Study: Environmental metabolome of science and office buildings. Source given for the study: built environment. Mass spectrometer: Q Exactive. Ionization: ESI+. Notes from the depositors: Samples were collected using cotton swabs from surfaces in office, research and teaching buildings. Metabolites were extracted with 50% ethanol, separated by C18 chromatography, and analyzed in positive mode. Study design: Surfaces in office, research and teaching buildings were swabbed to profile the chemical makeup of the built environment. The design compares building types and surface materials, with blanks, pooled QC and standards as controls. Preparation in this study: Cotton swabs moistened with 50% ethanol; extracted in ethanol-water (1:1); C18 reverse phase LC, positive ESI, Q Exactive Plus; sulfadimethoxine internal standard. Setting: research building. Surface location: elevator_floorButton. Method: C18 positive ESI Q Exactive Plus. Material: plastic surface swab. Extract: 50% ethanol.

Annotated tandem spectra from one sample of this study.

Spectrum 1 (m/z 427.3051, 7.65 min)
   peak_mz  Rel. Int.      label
    55.055         17    C4H7+
    57.070         22    C4H9+
    67.054         13    C5H7+
    69.070         26    C5H9+
    71.086         21   C5H11+
    81.070         29    C6H9+
    83.049         13   C5H7O+
    83.085         27   C6H11+
    85.101         11   C6H13+
    89.060          9
    95.085         40   C7H11+
    97.065          5   C6H9O+
    97.101         14   C7H13+
   101.060         37  C5H9O2+
   109.101         27   C8H13+
   111.044         37  C6H7O2+
   111.080          6  C7H11O+
   111.117          8   C8H15+
   123.117         12   C9H15+
   129.054         31  C6H9O3+
   137.133          6  C10H17+
   143.070         15 C7H11O3+
   147.065         17 C6H11O4+
   151.096          6 C6H15O4+
   161.081          6 C7H13O4+
   175.097          7 C8H15O4+
   185.081          8 C9H13O4+
   427.305        100 precursor
-> Formula only (level 4): C24H42O6, [M+H]+.

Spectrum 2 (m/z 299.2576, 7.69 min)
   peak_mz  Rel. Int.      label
    55.054          5    C4H7+
    57.034         13   C3H5O+
    57.070         32    C4H9+
    67.054         14    C5H7+
    69.070         19    C5H9+
    71.086         26   C5H11+
    81.070         26    C6H9+
    83.085         15   C6H11+
    85.065          3   C5H9O+
    85.101         15   C6H13+
    89.060          3
    93.070          3    C7H9+
    95.085         33   C7H11+
    97.101         12   C7H13+
   109.101         21   C8H13+
   111.117          6   C8H15+
   123.117          9   C9H15+
   125.132          3   C9H17+
   133.101          2  C10H13+
   137.132          5  C10H17+
   151.148          3  C11H19+
   207.211          2 C15H27+ loss of C3H8O3
   225.220          2 C15H29O+ loss of C3H6O2
   243.232          5 C15H31O2+ loss of C3H4O
   245.227          4 C18H29+ loss of 3 H2O
   257.266          5
   263.236          4 C18H31O+ loss of 2 H2O
   299.258        100 precursor
-> Ion formula C18H35O3+; adduct and structure open.

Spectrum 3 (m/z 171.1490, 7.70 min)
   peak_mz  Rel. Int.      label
    55.054          3    C4H7+
    69.070          2
    72.044         31 C3H6NO+ loss of C6H13N
    83.085          9 C6H11+ loss of C3H8N2O
    84.044         17 C4H6NO+ loss of C5H13N
    89.071         62 C3H9N2O+ loss of C6H10
   107.086          2
   125.096          2
   130.050         30
   148.977          4
   153.091          3
   171.149        100 precursor
-> Likely formula C9H18N2O ([M+H]+, ion C9H19N2O+).
Ranked candidates for C9H18N2O [M+H]+: 3-Cyclohexyl-1,1-dimethylurea, CN(C)C(=O)NC1CCCCC1 (14%) | other (86%)

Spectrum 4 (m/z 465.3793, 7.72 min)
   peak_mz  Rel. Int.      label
    57.070         29    C4H9+
    69.070          4    C5H9+
    71.086         27   C5H11+
    73.065          5   C4H9O+
    81.070          4
    83.085          4
    85.101         20   C6H13+
    87.044          5  C4H7O2+
    89.060        100
    95.085          5   C7H11+
    97.101          4
   101.060          4
   107.070          4
   109.101          4
   111.044          3
   130.086          5
   133.086         46
   151.096          7 C6H15O4+
   155.070          7 C8H11O3+
   173.081         22 C8H13O4+
   174.084          3
   177.112         11
   239.149          5 C10H23O6+
   255.232         56 C16H31O2+
   261.133         14
   283.174          7 C12H27O7+
   319.284          6 C18H39O4+
   421.351          4
-> Likely formula C25H52O7 ([M+H]+, ion C25H53O7+).
Ranked candidates for C25H52O7 [M+H]+: CCCCCCCCCCCCCOCCOCCOCCOCCOCCOCCO (30%) | CC(C)CCCCCCCCCCOCCOCCOCCOCCOCCOCCO (12%) | other (58%)

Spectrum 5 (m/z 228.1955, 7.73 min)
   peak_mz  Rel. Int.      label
    55.054         19    C4H7+
    67.054         31    C5H7+
    69.070         21    C5H9+
    81.070         37    C6H9+
    83.085         48   C6H11+
    93.070         15    C7H9+
    95.085        100   C7H11+
    97.101         35   C7H13+
   109.101         76   C8H13+
   111.080         14  C7H11O+
   116.952         28
   117.959         18
   118.967         14
   119.085         17   C9H11+
   119.975         34
   123.080         13  C8H11O+
   133.101         22 C10H13+ loss of C3H13NO2
   134.962         23
   141.983         12
   142.991         20
   147.116         12 C11H15+ loss of C2H11NO2
   163.965         81
   175.148         74 C13H19+ loss of 2 H2O + NH3
   181.975         12
   186.981         39
   193.159         33 C13H21O+ loss of H2O + NH3
   211.169         12 C13H23O2+ loss of NH3
   228.196         16 precursor
-> Ion formula C13H26NO2+; adduct and structure open.

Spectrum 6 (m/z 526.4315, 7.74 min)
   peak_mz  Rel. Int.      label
    55.055          5    C4H7+
    57.070         29    C4H9+
    67.054          4    C5H7+
    69.070          8    C5H9+
    71.086         29   C5H11+
    73.065          6   C4H9O+
    81.070          9    C6H9+
    83.085          8   C6H11+
    85.101         17   C6H13+
    87.044          6  C4H7O2+
    89.060        100
    95.085         10   C7H11+
    97.101         14   C7H13+
   107.085          5   C8H11+
   109.101          7   C8H13+
   117.091          5 C6H13O2+
   121.101          4
   125.096         11  C8H13O+
   130.086          4
   133.086         57
   177.112         20
   189.112          8 C9H17O4+
   227.128          9 C12H19O4+
   271.262          5 C17H35O2+
   315.289          4
   327.201         15 C14H31O8+
   447.261          9
   509.405         18 C27H57O8+ loss of NH3
-> Likely formula C27H56O8 ([M+NH4]+, ion C27H60NO8+).
Ranked candidates for C27H56O8 [M+NH4]+: CCCCCCCCCCCCCOCCOCCOCCOCCOCCOCCOCCO (30%) | CC(C)CCCCCCCCCCOCCOCCOCCOCCOCCOCCOCCO (6%) | other (64%)

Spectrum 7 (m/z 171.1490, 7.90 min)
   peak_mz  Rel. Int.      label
    55.054          3    C4H7+
    69.070          3    C5H9+
    72.044         30 C3H6NO+ loss of C6H13N
    83.085          9 C6H11+ loss of C3H8N2O
    84.044         14 C4H6NO+ loss of C5H13N
    89.071         58 C3H9N2O+ loss of C6H10
   107.086          3 C8H11+ loss of CH8N2O
   125.096          2
   130.050         28
   130.159          2
   148.977          3
   153.091          2
   171.149        100 precursor
-> Likely formula C9H18N2O ([M+H]+, ion C9H19N2O+).
Ranked candidates for C9H18N2O [M+H]+: 3-Cyclohexyl-1,1-dimethylurea, CN(C)C(=O)NC1CCCCC1 (14%) | other (86%)

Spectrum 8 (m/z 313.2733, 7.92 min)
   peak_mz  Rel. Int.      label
    55.055          4    C4H7+
    57.034         12   C3H5O+
    57.070         34    C4H9+
    67.054          7    C5H7+
    69.070          9    C5H9+
    71.049          1
    71.086         28   C5H11+
    72.089          1
    81.070         14    C6H9+
    83.085         12   C6H11+
    85.065          1
    85.101         20   C6H13+
    89.060          2
    91.054          8    C7H7+
    95.085         22   C7H11+
    96.089          1
    97.101          8   C7H13+
    99.117          1
   103.075          2 C5H11O2+
   109.101         13   C8H13+
   111.117          2   C8H15+
   123.117          6   C9H15+
   125.132          1
   137.132          2  C10H17+
   149.023          3
   239.236          3 C16H31O+ loss of C3H6O2
   257.247          4 C16H33O2+ loss of C3H4O
   313.273        100 precursor
-> Ion formula C19H37O3+; adduct and structure open. Likely class: Glycerolipids.

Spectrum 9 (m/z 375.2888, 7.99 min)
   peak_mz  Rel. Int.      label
    57.070         23    C4H9+
    69.070         21    C5H9+
    71.086         17   C5H11+
    81.070         25    C6H9+
    83.085         20   C6H11+
    93.070         15    C7H9+
    95.085         35   C7H11+
    97.101         13   C7H13+
    99.044         45  C5H7O2+
   107.085         19   C8H11+
   109.101         26   C8H13+
   119.085         11   C9H11+
   121.065         11   C8H9O+
   121.101         27   C9H13+
   123.117         14   C9H15+
   133.101         16  C10H13+
   135.117         15  C10H15+
   147.117         16  C11H15+
   181.122         12 C11H17O2+
   207.138         14 C13H19O2+
   221.153         18 C14H21O2+
   235.168         21 C15H23O2+
   269.247         29 C17H33O2+
   329.283         13 C23H37O+ loss of CH2O2
   347.294         33 C23H39O2+ loss of CO
   357.278        100 C24H37O2+ loss of H2O
   358.281         19
   375.288         62 precursor
-> Ion formula C24H39O3+; adduct and structure open.

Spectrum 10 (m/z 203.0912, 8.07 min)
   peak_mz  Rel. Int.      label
    55.054         20    C4H7+
    57.034         21   C3H5O+
    59.049          4
    83.049         28   C5H7O+
    95.085          4   C7H11+
   101.060         86  C5H9O2+
   109.101          3
   111.044        100 C6H7O2+ loss of C3H8O3
   119.085          3
   121.101          3
   123.080          7 C8H11O+ loss of CH4O4
   126.055          3
   129.054         98 C6H9O3+ loss of C3H6O2
   130.058          5
   133.101          3
   139.075          5 C8H11O2+ loss of CH2O2 + H2O
   139.982          3
   145.101          3
   147.065         34 C6H11O4+ loss of C3H4O
   147.116          4
   157.086          7 C8H13O3+ loss of CH2O2
   161.096          4
   162.055          3
   203.091         89 precursor
-> Ion formula C9H15O5+; adduct and structure open.

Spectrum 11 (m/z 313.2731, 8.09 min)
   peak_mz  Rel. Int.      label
    55.055          5    C4H7+
    57.034         13   C3H5O+
    57.070         44    C4H9+
    67.054          7    C5H7+
    69.070          8    C5H9+
    71.086         37   C5H11+
    72.089          1
    81.070         14    C6H9+
    83.085         13   C6H11+
    85.101         22   C6H13+
    89.060          2
    91.054          6    C7H7+
    95.085         22   C7H11+
    97.101          9   C7H13+
   103.075          3 C5H11O2+
   109.101         11   C8H13+
   111.116          2   C8H15+
   123.117          5   C9H15+
   137.133          2  C10H17+
   149.023          3
   239.236          4 C16H31O+ loss of C3H6O2
   257.247          5 C16H33O2+ loss of C3H4O
   271.282          2
   281.016          1
   298.273          2
   313.273        100 precursor
-> Ion formula C19H37O3+; adduct and structure open. Possibly formed in the source.

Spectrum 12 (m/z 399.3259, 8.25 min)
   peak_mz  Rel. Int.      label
    55.054         11    C4H7+
    57.070         26    C4H9+
    67.054         17    C5H7+
    69.070         17    C5H9+
    71.086         23   C5H11+
    81.070         25    C6H9+
    83.085         22   C6H11+
    85.101         12   C6H13+
    93.070         10    C7H9+
    95.085         41   C7H11+
    97.101         20   C7H13+
   107.085         15   C8H11+
   109.101         37   C8H13+
   121.101         12   C9H13+
   123.117         14   C9H15+
   133.101         11  C10H13+
   135.117         10  C10H15+
   145.101         19  C11H13+
   147.117         22  C11H15+
   159.116         14  C12H15+
   161.132         10  C12H17+
   193.122         10 C12H17O2+
   199.148         11  C15H19+
   245.154         12 C16H21O2+
   311.295         11
   353.320         42 C26H41+ loss of CH2O2
   381.315         24 C27H41O+ loss of H2O
   399.325        100 precursor
-> Ion formula C27H43O2+; adduct and structure open.

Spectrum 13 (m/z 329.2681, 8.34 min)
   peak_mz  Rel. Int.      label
    57.070         18    C4H9+
    71.085         16   C5H11+
    81.070          5    C6H9+
    83.085          3
    85.101          8   C6H13+
    87.044         79  C4H7O2+
    95.085          6   C7H11+
   109.101          5   C8H13+
   115.039        100  C5H7O3+
   133.049         16  C5H9O4+
-> Likely formula C19H36O4 ([M+H]+, ion C19H37O4+).

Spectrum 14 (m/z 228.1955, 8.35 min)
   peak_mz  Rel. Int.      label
    55.054         15    C4H7+
    67.054         27    C5H7+
    69.070         20    C5H9+
    81.070         42    C6H9+
    83.085         48   C6H11+
    85.065          7   C5H9O+
    93.070         12    C7H9+
    95.085        100   C7H11+
    97.065         11   C6H9O+
    97.101         33   C7H13+
   107.085          8   C8H11+
   109.101         68   C8H13+
   111.080         14  C7H11O+
   119.085         17   C9H11+
   119.975         11
   123.117          9   C9H15+
   133.101         22 C10H13+ loss of C3H13NO2
   135.117          8 C10H15+ loss of C3H11NO2
   137.096         11
   147.117         12 C11H15+ loss of C2H11NO2
   149.132          8 C11H17+ loss of C2H9NO2
   151.148         14 C11H19+ loss of C2H7NO2
   163.965         21
   175.148         79 C13H19+ loss of 2 H2O + NH3
   186.981          9
   193.159         41 C13H21O+ loss of H2O + NH3
   211.169         15 C13H23O2+ loss of NH3
   228.196         21 precursor
-> Ion formula C13H26NO2+; adduct and structure open.

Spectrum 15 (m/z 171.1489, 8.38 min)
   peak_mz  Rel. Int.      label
    55.054          4    C4H7+
    69.070          2
    72.044         29 C3H6NO+ loss of C6H13N
    83.085          8 C6H11+ loss of C3H8N2O
    84.044         15 C4H6NO+ loss of C5H13N
    89.071         59 C3H9N2O+ loss of C6H10
   107.085          2
   109.101          2
   125.096          2
   130.050         29
   130.159          3
   153.091          2
   171.149        100 precursor
-> Likely formula C9H18N2O ([M+H]+, ion C9H19N2O+).
Ranked candidates for C9H18N2O [M+H]+: 3-Cyclohexyl-1,1-dimethylurea, CN(C)C(=O)NC1CCCCC1 (14%) | other (86%)

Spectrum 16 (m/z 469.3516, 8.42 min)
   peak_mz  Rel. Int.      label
    55.055         19    C4H7+
    57.070         36    C4H9+
    67.054         10    C5H7+
    69.070         21    C5H9+
    71.086         30   C5H11+
    81.070         18    C6H9+
    83.085        100   C6H11+
    85.101         21   C6H13+
    93.070          4
    95.085         30   C7H11+
    97.101         11   C7H13+
   109.101         16   C8H13+
   111.080         46  C7H11O+
   123.117          7   C9H15+
   129.091         10 C7H13O2+
   139.075          7 C8H11O2+
   157.086         18 C8H13O3+
   175.096         66 C8H15O4+
   213.112         18 C11H17O4+
   239.237          7 C16H31O+
   469.354         98 precursor
-> Best ion formula, uncertain: C27H49O6+.

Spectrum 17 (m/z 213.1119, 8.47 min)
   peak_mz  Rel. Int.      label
    55.055          7    C4H7+
    67.054          6    C5H7+
    69.070          8    C5H9+
    79.054          3    C6H7+
    81.070          9    C6H9+
    83.085         34   C6H11+
    85.065          3   C5H9O+
    88.076          9
    93.070          7    C7H9+
    95.085         23   C7H11+
    97.065          8   C6H9O+
    97.101          4   C7H13+
   109.101          5   C8H13+
   111.080         19  C7H11O+
   121.065          4 C8H9O+ loss of C3H8O3
   129.091          4 C7H13O2+ loss of C4H4O2
   135.117          3 C10H15+ loss of CH2O4
   139.075          4 C8H11O2+ loss of C3H6O2
   153.091          4 C9H13O2+ loss of C2H4O2
   157.086         12 C8H13O3+ loss of C3H4O
   161.132          9
   171.100          4
   172.169          3
   175.096         21 C8H15O4+ loss of C3H2
   179.143          5
   195.138          3
   197.153          3
   213.112        100 precursor
-> Ion formula C11H17O4+; adduct and structure open. Possibly an in-source product of 16.

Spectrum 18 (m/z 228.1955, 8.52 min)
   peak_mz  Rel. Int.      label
    55.054         15    C4H7+
    67.054         26    C5H7+
    69.070         21    C5H9+
    81.070         40    C6H9+
    83.085         46   C6H11+
    93.070         11    C7H9+
    95.085        100   C7H11+
    97.065         11   C6H9O+
    97.101         37   C7H13+
   107.085          9   C8H11+
   109.101         70   C8H13+
   111.080         13  C7H11O+
   116.952         12
   117.959         10
   119.085         16   C9H11+
   119.975         16
   133.101         20 C10H13+ loss of C3H13NO2
   134.962         11
   137.096         10
   142.991         10
   147.117         13 C11H15+ loss of C2H11NO2
   151.148         13 C11H19+ loss of C2H7NO2
   163.965         38
   175.148         83 C13H19+ loss of 2 H2O + NH3
   186.981         21
   193.159         42 C13H21O+ loss of H2O + NH3
   211.169         15 C13H23O2+ loss of NH3
   228.196         21 precursor
-> Ion formula C13H26NO2+; adduct and structure open. Likely class: Fatty Acyls.

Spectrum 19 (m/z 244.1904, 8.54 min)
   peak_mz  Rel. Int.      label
    55.055         21    C4H7+
    57.034         11   C3H5O+
    57.070          7    C4H9+
    67.054         19    C5H7+
    69.070         19    C5H9+
    79.054          7    C6H7+
    81.070         38    C6H9+
    83.085         53   C6H11+
    85.065          7   C5H9O+
    93.070         14    C7H9+
    95.085         23   C7H11+
    97.065          8   C6H9O+
    97.101        100   C7H13+
   107.085         31   C8H11+
   109.101          8   C8H13+
   111.080         12  C7H11O+
   111.117          7   C8H15+
   121.101         20   C9H13+
   125.096         84  C8H13O+
   163.148         64 C12H19+ loss of CH7NO3
   171.101         11 C9H15O3+ loss of C4H11N
   180.174         14 C12H22N+ loss of CH2O2 + H2O
   181.159         48 C12H21O+ loss of CH5NO2
   189.112         73
   198.185         10 C12H24NO+ loss of CH2O2
   209.154          9 C13H21O2+ loss of H2O + NH3
   226.180         61 C13H24NO2+ loss of H2O
   244.188         10 precursor
-> Ion formula C13H26NO3+; adduct and structure open.

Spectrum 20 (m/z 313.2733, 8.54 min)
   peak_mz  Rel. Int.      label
    55.055          4    C4H7+
    57.034         14   C3H5O+
    57.070         44    C4H9+
    67.054          7    C5H7+
    69.070          9    C5H9+
    71.049          1
    71.086         36   C5H11+
    81.070         14    C6H9+
    83.085         13   C6H11+
    85.065          2   C5H9O+
    85.101         22   C6H13+
    89.060          3
    91.054          7    C7H7+
    95.085         21   C7H11+
    97.101          8   C7H13+
   103.075          3 C5H11O2+
   109.101         12   C8H13+
   111.117          2   C8H15+
   123.117          5   C9H15+
   137.132          3  C10H17+
   149.023          4
   239.237          4 C16H31O+ loss of C3H6O2
   257.247          5 C16H33O2+ loss of C3H4O
   298.275          1
   313.273        100 precursor
-> Ion formula C19H37O3+; adduct and structure open.
